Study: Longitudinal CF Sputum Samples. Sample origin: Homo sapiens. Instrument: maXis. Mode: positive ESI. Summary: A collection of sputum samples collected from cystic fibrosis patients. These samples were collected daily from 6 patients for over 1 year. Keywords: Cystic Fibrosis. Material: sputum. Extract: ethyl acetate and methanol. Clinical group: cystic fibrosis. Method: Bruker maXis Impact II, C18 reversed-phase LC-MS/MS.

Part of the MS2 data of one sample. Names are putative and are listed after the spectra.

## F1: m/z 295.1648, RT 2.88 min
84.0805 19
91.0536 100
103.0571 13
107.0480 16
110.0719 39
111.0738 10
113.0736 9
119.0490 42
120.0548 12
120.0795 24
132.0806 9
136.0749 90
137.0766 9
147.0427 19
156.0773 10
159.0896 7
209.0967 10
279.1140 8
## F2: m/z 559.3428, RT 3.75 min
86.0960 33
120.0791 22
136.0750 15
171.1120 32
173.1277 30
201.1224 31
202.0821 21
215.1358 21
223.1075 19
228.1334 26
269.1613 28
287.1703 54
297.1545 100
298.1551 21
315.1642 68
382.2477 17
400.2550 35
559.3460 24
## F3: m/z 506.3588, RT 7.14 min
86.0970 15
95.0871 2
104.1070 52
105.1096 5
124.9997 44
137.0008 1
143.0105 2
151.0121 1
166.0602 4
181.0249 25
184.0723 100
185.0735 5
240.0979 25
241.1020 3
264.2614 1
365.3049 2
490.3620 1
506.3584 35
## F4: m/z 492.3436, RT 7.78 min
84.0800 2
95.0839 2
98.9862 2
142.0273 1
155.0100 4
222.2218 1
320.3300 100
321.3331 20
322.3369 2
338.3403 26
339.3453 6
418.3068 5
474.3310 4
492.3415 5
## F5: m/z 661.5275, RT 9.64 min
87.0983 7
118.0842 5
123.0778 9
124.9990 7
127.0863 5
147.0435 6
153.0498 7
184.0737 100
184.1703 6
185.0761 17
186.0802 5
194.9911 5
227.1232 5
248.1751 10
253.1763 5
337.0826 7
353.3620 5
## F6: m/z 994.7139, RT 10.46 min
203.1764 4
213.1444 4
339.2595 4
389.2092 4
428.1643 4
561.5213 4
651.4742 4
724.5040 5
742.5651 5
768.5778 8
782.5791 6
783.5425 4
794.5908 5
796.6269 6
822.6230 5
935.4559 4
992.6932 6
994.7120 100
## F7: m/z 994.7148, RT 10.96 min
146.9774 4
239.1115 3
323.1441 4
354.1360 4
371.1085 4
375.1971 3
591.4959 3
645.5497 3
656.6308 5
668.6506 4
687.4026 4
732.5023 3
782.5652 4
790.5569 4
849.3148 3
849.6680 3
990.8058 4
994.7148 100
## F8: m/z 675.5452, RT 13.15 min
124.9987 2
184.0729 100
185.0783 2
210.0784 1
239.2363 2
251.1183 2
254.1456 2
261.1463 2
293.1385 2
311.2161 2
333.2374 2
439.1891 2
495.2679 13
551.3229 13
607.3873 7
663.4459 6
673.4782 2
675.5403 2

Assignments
F1 (295.1648): C15H23N2O4+; most likely C15H22N2O4 as [M+H]+. No structure assigned. (p = 0.94).
Peak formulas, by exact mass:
  m/z 147.0427 C9H7O2+
  m/z 136.0749 C8H10NO+
  m/z 132.0806 C9H10N+
  m/z 120.0795 C8H10N+
  m/z 119.0490 C8H7O+
  m/z 107.0480 C7H7O+
  m/z 91.0536 C7H7+
  m/z 84.0805 C5H10N+
F2 (559.3428): C25H47N6O8+; most likely C25H46N6O8 as [M+H]+. No structure assigned. Likely class: Carboxylic acids and derivatives.
Peak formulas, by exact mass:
  m/z 559.3460 C25H47N6O8+ (precursor)
  m/z 382.2477 C23H32N3O2+
  m/z 315.1642 C13H23N4O5+
  m/z 297.1545 C13H21N4O4+
  m/z 287.1703 C12H23N4O4+
  m/z 269.1613 C14H23NO4+•
  m/z 228.1334 C10H18N3O3+
  m/z 223.1075 C11H15N2O3+
  m/z 202.0821 C7H12N3O4+
  m/z 201.1224 C9H17N2O3+
  m/z 173.1277 C8H17N2O2+
  m/z 171.1120 C8H15N2O2+
  m/z 136.0750 C8H10NO+
  m/z 86.0960 C5H12N+
F3 (506.3588): Ion formula C26H53NO6P+; adduct and structure open. Likely class: Glycerophospholipids.
Peak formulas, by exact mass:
  m/z 506.3584 C26H53NO6P+ (precursor)
  m/z 240.0979 C8H19NO5P+
  m/z 181.0249 C5H10O5P+
  m/z 124.9997 C2H6O4P+
  m/z 104.1070 C5H14NO+
  m/z 86.0970 C5H12N+
F4 (492.3436): Ion formula C25H51NO6P+; adduct and structure open. (p = 1.00).
Peak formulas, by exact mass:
  m/z 492.3415 C25H51NO6P+ (precursor)
  m/z 418.3068 C22H45NO4P+
  m/z 338.3403 C22H44NO+
  m/z 320.3300 C22H42N+
F5 (661.5275): sphingomyelin; SM 31:1;O2; C36H73N2O6P; [M+H]+.
Peak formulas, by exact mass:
  m/z 248.1751 C16H24O2+•
  m/z 147.0435 C9H7O2+
  m/z 127.0863 C6H11N2O+
  m/z 124.9990 C2H6O4P+
F6 (994.7139): [M+Na]+ of Hex2Cer 42:2;O2, C54H101NO13. Another ion of the same compound would help confirm this. (p = 0.92).
Peak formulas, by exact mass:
  m/z 994.7120 C54H101NNaO13+ (precursor)
  m/z 822.6230 C51H84NO7+
  m/z 768.5778 C40H82NO12+
  m/z 742.5651 C38H80NO12+
  m/z 428.1643 C18H29NaO10+•
  m/z 389.2092 C26H29O3+
  m/z 213.1444 C10H22NaO3+
F7 (994.7148): [M+Na]+ of Hex2Cer 42:2;O2, C54H101NO13. Another ion of the same compound would help confirm this. (p = 0.92).
Peak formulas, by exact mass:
  m/z 994.7148 C54H101NNaO13+ (precursor)
  m/z 849.6680 C50H91NO9+•
  m/z 668.6506 C42H86NO4+
  m/z 591.4959 C37H67O5+
  m/z 375.1971 C16H32NaO8+
  m/z 354.1360 C11H25NNaO10+
  m/z 323.1441 C15H24NaO6+
  m/z 239.1115 C9H19O7+
F8 (675.5452): C37H76N2O6P+; most likely C37H75N2O6P as [M+H]+. No structure assigned. (p = 0.96)
